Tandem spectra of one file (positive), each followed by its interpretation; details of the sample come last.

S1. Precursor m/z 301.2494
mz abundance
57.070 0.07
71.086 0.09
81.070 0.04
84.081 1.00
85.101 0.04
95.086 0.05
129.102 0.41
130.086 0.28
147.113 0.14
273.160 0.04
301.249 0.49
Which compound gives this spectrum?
Ion C16H33N2O3+, likely [M+H]+ of C16H32N2O3; structure open. Likely class: Carboxylic acids and derivatives. RT = 5.3 min.
Structure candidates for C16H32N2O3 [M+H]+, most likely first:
- Lys-C10:0, CCCCCCCCCC(=O)NC(CCCCN)C(=O)O: 0.30
- other: 0.70
Peak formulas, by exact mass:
- m/z 57.070 C4H9+
- m/z 71.086 C5H11+
- m/z 81.070 C6H9+
- m/z 84.081 C5H10N+
- m/z 85.101 C6H13+
- m/z 95.086 C7H11+
- m/z 129.102 C6H13N2O+
- m/z 130.086 C6H12NO2+
- m/z 147.113 C6H15N2O2+
- m/z 301.249 C16H33N2O3+ precursor

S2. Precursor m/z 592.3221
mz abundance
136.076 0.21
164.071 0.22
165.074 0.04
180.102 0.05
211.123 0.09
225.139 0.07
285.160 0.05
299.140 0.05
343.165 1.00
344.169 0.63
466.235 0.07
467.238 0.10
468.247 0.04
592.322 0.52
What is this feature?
Unassigned. RT = 4.9 min

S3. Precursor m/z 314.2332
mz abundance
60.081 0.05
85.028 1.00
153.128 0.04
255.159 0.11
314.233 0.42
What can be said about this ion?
Fragments are those of a acylcarnitine. Mass fits CAR 10:1, C17H31NO4, as [M+H]+. RT = 5.3 min.
Peak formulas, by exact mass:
- m/z 60.081 C3H10N+
- m/z 85.028 C4H5O2+
- m/z 153.128 C10H17O+
- m/z 255.159 C14H23O4+ (loss of C3H9N)
- m/z 314.233 C17H32NO4+ precursor

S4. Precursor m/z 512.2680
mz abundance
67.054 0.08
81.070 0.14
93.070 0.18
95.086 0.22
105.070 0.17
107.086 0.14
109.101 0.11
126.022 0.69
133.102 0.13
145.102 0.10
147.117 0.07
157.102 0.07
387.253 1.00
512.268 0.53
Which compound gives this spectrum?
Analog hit: taurohyocholic acid | CC(CCC(=O)NCCS(=O)(=O)O)C1CCC2C3C(O)C(O)C4CC(O)CCC4(C)C3CCC12C | [M+H-2H2O]+ | delta +31.9898 | +O2. Ion formula C26H42NO7S+. Treat the relationship as a lead only. RT = 5.1 min.
Peak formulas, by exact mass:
- m/z 81.070 C6H9+
- m/z 93.070 C7H9+
- m/z 95.086 C7H11+
- m/z 105.070 C8H9+
- m/z 107.086 C8H11+
- m/z 109.101 C8H13+
- m/z 126.022 C2H8NO3S+
- m/z 133.102 C10H13+
- m/z 145.102 C11H13+
- m/z 147.117 C11H15+
- m/z 157.102 C12H13+
- m/z 387.253 C24H35O4+
- m/z 512.268 C26H42NO7S+ precursor

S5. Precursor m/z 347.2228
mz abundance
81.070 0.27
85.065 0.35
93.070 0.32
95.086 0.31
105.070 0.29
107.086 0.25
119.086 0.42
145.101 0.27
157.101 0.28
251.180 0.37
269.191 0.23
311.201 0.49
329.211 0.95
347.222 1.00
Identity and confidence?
Level 3: related to the [M+H-H2O]+ ion of Gitoxigenin, CC12CCC(O)CC1CCC1C2CCC2(C)C(C3=CC(=O)OC3)C(O)CC12O, with -C2H2 (-26.0157 Da). Ion formula C21H31O4+. The scaffold is a hypothesis. RT = 4.8 min.
Peak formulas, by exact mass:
- m/z 81.070 C6H9+
- m/z 93.070 C7H9+
- m/z 95.086 C7H11+
- m/z 105.070 C8H9+
- m/z 107.086 C8H11+
- m/z 119.086 C9H11+
- m/z 145.101 C11H13+
- m/z 157.101 C12H13+
- m/z 311.201 C21H27O2+ (loss of 2 H2O)
- m/z 329.211 C21H29O3+ (loss of H2O)
- m/z 347.222 C21H31O4+ precursor

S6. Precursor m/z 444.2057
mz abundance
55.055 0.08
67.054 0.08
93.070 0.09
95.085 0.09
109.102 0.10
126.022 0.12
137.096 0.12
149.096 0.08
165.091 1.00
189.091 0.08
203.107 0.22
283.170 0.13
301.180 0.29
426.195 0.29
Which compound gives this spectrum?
Ion formula probably C21H34NO7S+. This ion alone may not settle the call. RT = 5.3 min.
Peak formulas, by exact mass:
- m/z 55.055 C4H7+
- m/z 67.054 C5H7+
- m/z 93.070 C7H9+
- m/z 95.085 C7H11+
- m/z 109.102 C8H13+
- m/z 126.022 C2H8NO3S+
- m/z 137.096 C9H13O+
- m/z 149.096 C10H13O+
- m/z 165.091 C10H13O2+
- m/z 189.091 C12H13O2+
- m/z 203.107 C13H15O2+
- m/z 283.170 C19H23O2+
- m/z 301.180 C19H25O3+
- m/z 426.195 C21H32NO6S+ (loss of H2O)

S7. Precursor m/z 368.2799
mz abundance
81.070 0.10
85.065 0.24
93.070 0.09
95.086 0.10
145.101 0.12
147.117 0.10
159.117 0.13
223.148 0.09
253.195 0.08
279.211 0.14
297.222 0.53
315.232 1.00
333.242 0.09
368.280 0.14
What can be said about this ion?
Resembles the [M+NH4]+ spectrum of 3-Dehydrocholic acid (CC(CCC(=O)O)C1CCC2C3C(O)CC4CC(=O)CCC4(C)C3CC(O)C12C, m/z 424.3057); the precursor differs by -C3H4O. Formula C21H34O4, [M+NH4]+. The scaffold is a hypothesis. RT = 5.5 min.
Peak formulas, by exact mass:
- m/z 81.070 C6H9+
- m/z 93.070 C7H9+
- m/z 95.086 C7H11+
- m/z 145.101 C11H13+
- m/z 147.117 C11H15+
- m/z 159.117 C12H15+
- m/z 279.211 C21H27+ (loss of H11NO4)
- m/z 297.222 C21H29O+ (loss of H9NO3)
- m/z 315.232 C21H31O2+ (loss of 2 H2O + NH3)
- m/z 368.280 C21H38NO4+ precursor

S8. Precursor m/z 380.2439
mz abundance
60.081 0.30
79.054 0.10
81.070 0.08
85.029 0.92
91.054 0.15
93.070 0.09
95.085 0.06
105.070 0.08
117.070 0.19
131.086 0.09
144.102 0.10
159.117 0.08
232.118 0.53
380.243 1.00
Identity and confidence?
CAR 14:4;O, C21H33NO5, [M+H]+; acylcarnitine by its class-specific fragments. RT = 5.4 min.
Peak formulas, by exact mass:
- m/z 60.081 C3H10N+
- m/z 79.054 C6H7+
- m/z 81.070 C6H9+
- m/z 85.029 C4H5O2+
- m/z 91.054 C7H7+
- m/z 93.070 C7H9+
- m/z 95.085 C7H11+
- m/z 105.070 C8H9+
- m/z 117.070 C9H9+
- m/z 131.086 C10H11+
- m/z 144.102 C7H14NO2+
- m/z 159.117 C12H15+
- m/z 232.118 C10H18NO5+
- m/z 380.243 C21H34NO5+ precursor

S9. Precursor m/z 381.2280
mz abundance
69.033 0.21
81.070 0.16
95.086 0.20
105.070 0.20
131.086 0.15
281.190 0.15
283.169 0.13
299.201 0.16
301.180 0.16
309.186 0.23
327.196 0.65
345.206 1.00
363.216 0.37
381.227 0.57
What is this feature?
Ion formula probably C21H33O6+. Likely class: Steroids and steroid derivatives. RT = 4.7 min.
Peak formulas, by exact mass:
- m/z 69.033 C4H5O+
- m/z 81.070 C6H9+
- m/z 95.086 C7H11+
- m/z 105.070 C8H9+
- m/z 131.086 C10H11+
- m/z 281.190 C20H25O+
- m/z 283.169 C19H23O2+ (loss of C2H10O4)
- m/z 299.201 C20H27O2+ (loss of CH6O4)
- m/z 301.180 C19H25O3+ (loss of C2H8O3)
- m/z 309.186 C21H25O2+ (loss of H8O4)
- m/z 327.196 C21H27O3+ (loss of 3 H2O)
- m/z 345.206 C21H29O4+ (loss of 2 H2O)
- m/z 363.216 C21H31O5+ (loss of H2O)
- m/z 381.227 C21H33O6+ precursor

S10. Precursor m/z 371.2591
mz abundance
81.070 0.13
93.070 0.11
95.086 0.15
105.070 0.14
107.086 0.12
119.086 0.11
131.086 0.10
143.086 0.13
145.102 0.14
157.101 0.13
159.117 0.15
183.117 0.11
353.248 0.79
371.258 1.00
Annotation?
Composition C24H35O3+; not identified further. Likely class: Steroids and steroid derivatives. RT = 5.6 min.
Peak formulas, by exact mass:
- m/z 81.070 C6H9+
- m/z 93.070 C7H9+
- m/z 95.086 C7H11+
- m/z 105.070 C8H9+
- m/z 107.086 C8H11+
- m/z 119.086 C9H11+
- m/z 131.086 C10H11+
- m/z 143.086 C11H11+
- m/z 145.102 C11H13+
- m/z 157.101 C12H13+
- m/z 159.117 C12H15+
- m/z 183.117 C14H15+
- m/z 353.248 C24H33O2+ (loss of H2O)
- m/z 371.258 C24H35O3+ precursor

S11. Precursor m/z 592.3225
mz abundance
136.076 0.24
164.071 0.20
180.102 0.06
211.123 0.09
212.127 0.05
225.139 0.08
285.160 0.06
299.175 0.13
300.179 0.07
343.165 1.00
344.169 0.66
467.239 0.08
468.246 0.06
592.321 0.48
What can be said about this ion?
Unassigned. RT = 5.0 min

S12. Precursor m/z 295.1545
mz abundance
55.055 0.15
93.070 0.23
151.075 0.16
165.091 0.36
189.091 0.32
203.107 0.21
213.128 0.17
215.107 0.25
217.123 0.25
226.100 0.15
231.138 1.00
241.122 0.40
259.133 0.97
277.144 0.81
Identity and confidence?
Ion C16H23O5+, likely [M+H]+ of C16H22O5; structure open. RT = 5.4 min.
Structure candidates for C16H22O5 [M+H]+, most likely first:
- Tocopheronic acid, CC1=C(C)C(=O)C(CCC(C)(O)CCC(=O)O)=C(C)C1=O: 0.48
- other: 0.52
Peak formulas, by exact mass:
- m/z 55.055 C4H7+
- m/z 93.070 C7H9+
- m/z 151.075 C9H11O2+
- m/z 165.091 C10H13O2+
- m/z 189.091 C12H13O2+
- m/z 203.107 C13H15O2+ (loss of C3H8O3)
- m/z 213.128 C15H17O+ (loss of CH6O4)
- m/z 215.107 C14H15O2+ (loss of C2H8O3)
- m/z 217.123 C14H17O2+ (loss of C2H6O3)
- m/z 226.100 C15H14O2+•
- m/z 231.138 C15H19O2+ (loss of CH2O2 + H2O)
- m/z 241.122 C16H17O2+ (loss of 3 H2O)
- m/z 259.133 C16H19O3+ (loss of 2 H2O)
- m/z 277.144 C16H21O4+ (loss of H2O)

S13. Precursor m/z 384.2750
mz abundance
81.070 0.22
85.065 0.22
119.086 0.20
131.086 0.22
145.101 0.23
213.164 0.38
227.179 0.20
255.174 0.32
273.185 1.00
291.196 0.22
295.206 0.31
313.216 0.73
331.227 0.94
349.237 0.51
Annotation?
Ion C21H38NO5+, likely [M+NH4]+ of C21H34O5; structure open. RT = 5.0 min.
Structure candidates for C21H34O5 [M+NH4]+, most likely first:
- CC12CCC(O)CC1CCC1C2C(O)CC2(C)C1CCC2(O)C(=O)CO: 0.13
- CC1(CCC(=O)O)C(CC(=O)O)CCC2C1CCC1(C)C2CCC1(C)O: 0.10
- CC12CCC(O)CC1CCC1C2C(O)CC2(C)C(CC(=O)O)CC(O)C12: 0.04
- CC(=O)C1C(O)CC2C3CC(O)C4(O)CC(O)CCC4(C)C3CCC21C: 0.03
- CC12CCC(O)CC1CCC1C2C(O)C(O)C2(C)C(CC(=O)O)CCC12: 0.03
- other: 0.67
Peak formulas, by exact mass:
- m/z 81.070 C6H9+
- m/z 85.065 C5H9O+
- m/z 119.086 C9H11+
- m/z 131.086 C10H11+
- m/z 145.101 C11H13+
- m/z 255.174 C18H23O+
- m/z 273.185 C18H25O2+
- m/z 291.196 C18H27O3+ (loss of C3H11NO2)
- m/z 295.206 C21H27O+ (loss of H11NO4)
- m/z 313.216 C21H29O2+ (loss of H9NO3)
- m/z 331.227 C21H31O3+ (loss of 2 H2O + NH3)
- m/z 349.237 C21H33O4+ (loss of H2O + NH3)

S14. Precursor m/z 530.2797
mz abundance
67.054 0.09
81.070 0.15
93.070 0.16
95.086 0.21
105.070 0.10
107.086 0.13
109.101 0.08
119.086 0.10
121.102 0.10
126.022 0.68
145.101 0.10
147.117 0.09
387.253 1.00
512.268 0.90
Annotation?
Ion formula probably C26H44NO8S+. RT = 5.1 min.
Peak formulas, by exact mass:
- m/z 67.054 C5H7+
- m/z 81.070 C6H9+
- m/z 93.070 C7H9+
- m/z 95.086 C7H11+
- m/z 105.070 C8H9+
- m/z 107.086 C8H11+
- m/z 109.101 C8H13+
- m/z 119.086 C9H11+
- m/z 121.102 C9H13+
- m/z 126.022 C2H8NO3S+
- m/z 145.101 C11H13+
- m/z 147.117 C11H15+
- m/z 387.253 C24H35O4+
- m/z 512.268 C26H42NO7S+ (loss of H2O)

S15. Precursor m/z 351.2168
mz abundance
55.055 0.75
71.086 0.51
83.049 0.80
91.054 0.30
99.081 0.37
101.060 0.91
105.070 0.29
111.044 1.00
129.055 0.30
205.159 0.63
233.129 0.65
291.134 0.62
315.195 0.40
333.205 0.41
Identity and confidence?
Composition C20H31O5+; not identified further. RT = 5.3 min.
Structure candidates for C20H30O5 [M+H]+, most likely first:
- 15-dehydro-prostaglandin I2, CCCCCC(=O)C=CC1C(O)CC2OC(=CCCCC(=O)O)CC21: 0.30
- other: 0.70
Peak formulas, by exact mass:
- m/z 55.055 C4H7+
- m/z 71.086 C5H11+
- m/z 83.049 C5H7O+
- m/z 91.054 C7H7+
- m/z 99.081 C6H11O+
- m/z 101.060 C5H9O2+
- m/z 105.070 C8H9+
- m/z 111.044 C6H7O2+
- m/z 129.055 C6H9O3+
- m/z 205.159 C14H21O+
- m/z 315.195 C20H27O3+ (loss of 2 H2O)

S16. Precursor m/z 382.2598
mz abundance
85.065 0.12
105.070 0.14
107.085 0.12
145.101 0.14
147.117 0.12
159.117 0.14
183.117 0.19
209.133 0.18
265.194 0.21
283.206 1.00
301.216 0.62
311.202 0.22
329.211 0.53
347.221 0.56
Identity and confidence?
Ion C21H36NO5+, likely [M+NH4]+ of C21H32O5; structure open. RT = 4.7 min.
Peak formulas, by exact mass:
- m/z 85.065 C5H9O+
- m/z 105.070 C8H9+
- m/z 107.085 C8H11+
- m/z 145.101 C11H13+
- m/z 147.117 C11H15+
- m/z 159.117 C12H15+
- m/z 183.117 C14H15+
- m/z 209.133 C16H17+
- m/z 265.194 C20H25+
- m/z 283.206 C20H27O+ (loss of CH9NO4)
- m/z 301.216 C20H29O2+ (loss of CH7NO3)
- m/z 311.202 C21H27O2+ (loss of H9NO3)
- m/z 329.211 C21H29O3+ (loss of 2 H2O + NH3)
- m/z 347.221 C21H31O4+ (loss of H2O + NH3)

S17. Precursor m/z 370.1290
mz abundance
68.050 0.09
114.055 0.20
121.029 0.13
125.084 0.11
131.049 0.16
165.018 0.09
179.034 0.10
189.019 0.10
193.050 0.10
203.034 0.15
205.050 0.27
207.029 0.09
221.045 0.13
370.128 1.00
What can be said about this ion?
Composition C20H20NO6+; not identified further. RT = 4.9 min.
Peak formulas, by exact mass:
- m/z 68.050 C4H6N+
- m/z 114.055 C5H8NO2+
- m/z 121.029 C7H5O2+
- m/z 131.049 C9H7O+
- m/z 165.018 C8H5O4+
- m/z 179.034 C9H7O4+
- m/z 193.050 C10H9O4+
- m/z 203.034 C11H7O4+
- m/z 205.050 C11H9O4+
- m/z 207.029 C10H7O5+
- m/z 221.045 C11H9O5+
- m/z 370.128 C20H20NO6+ precursor

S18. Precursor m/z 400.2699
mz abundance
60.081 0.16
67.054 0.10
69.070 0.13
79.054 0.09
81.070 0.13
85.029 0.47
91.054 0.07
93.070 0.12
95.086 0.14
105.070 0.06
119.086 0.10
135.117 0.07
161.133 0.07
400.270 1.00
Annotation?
[M+H]+ of CAR 14:2;O2, C21H37NO6 (rule-based lipid annotation). RT = 5.2 min.
Peak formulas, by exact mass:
- m/z 60.081 C3H10N+
- m/z 67.054 C5H7+
- m/z 69.070 C5H9+
- m/z 79.054 C6H7+
- m/z 81.070 C6H9+
- m/z 85.029 C4H5O2+
- m/z 91.054 C7H7+
- m/z 93.070 C7H9+
- m/z 95.086 C7H11+
- m/z 105.070 C8H9+
- m/z 119.086 C9H11+
- m/z 135.117 C10H15+
- m/z 161.133 C12H17+
- m/z 400.270 C21H38NO6+ precursor

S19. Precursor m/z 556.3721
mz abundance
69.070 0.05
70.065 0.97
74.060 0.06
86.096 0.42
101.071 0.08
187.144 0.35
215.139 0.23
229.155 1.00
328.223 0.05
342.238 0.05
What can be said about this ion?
Ion C27H50N5O7+, likely [M+H]+ of C27H49N5O7; structure open. Likely class: Polypeptides. RT = 4.7 min.
Peak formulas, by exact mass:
- m/z 69.070 C5H9+
- m/z 70.065 C4H8N+
- m/z 74.060 C3H8NO+
- m/z 86.096 C5H12N+
- m/z 101.071 C4H9N2O+
- m/z 187.144 C9H19N2O2+
- m/z 215.139 C10H19N2O3+
- m/z 229.155 C11H21N2O3+
- m/z 328.223 C16H30N3O4+
- m/z 342.238 C17H32N3O4+

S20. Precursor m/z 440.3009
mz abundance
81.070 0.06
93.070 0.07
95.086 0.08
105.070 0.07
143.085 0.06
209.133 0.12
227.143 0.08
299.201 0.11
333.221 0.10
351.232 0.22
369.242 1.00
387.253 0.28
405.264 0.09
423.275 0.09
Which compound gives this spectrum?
Ion C24H42NO6+, likely [M+NH4]+ of C24H38O6; structure open. Likely class: Steroids and steroid derivatives. RT = 5.5 min.
Peak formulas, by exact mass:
- m/z 81.070 C6H9+
- m/z 93.070 C7H9+
- m/z 95.086 C7H11+
- m/z 105.070 C8H9+
- m/z 143.085 C11H11+
- m/z 209.133 C16H17+
- m/z 227.143 C16H19O+
- m/z 351.232 C24H31O2+ (loss of H11NO4)
- m/z 369.242 C24H33O3+ (loss of H9NO3)
- m/z 387.253 C24H35O4+ (loss of 2 H2O + NH3)
- m/z 405.264 C24H37O5+ (loss of H2O + NH3)
- m/z 423.275 C24H39O6+ (loss of NH3)

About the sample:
Organism: Mus musculus
Instrument: Q Exactive
Study: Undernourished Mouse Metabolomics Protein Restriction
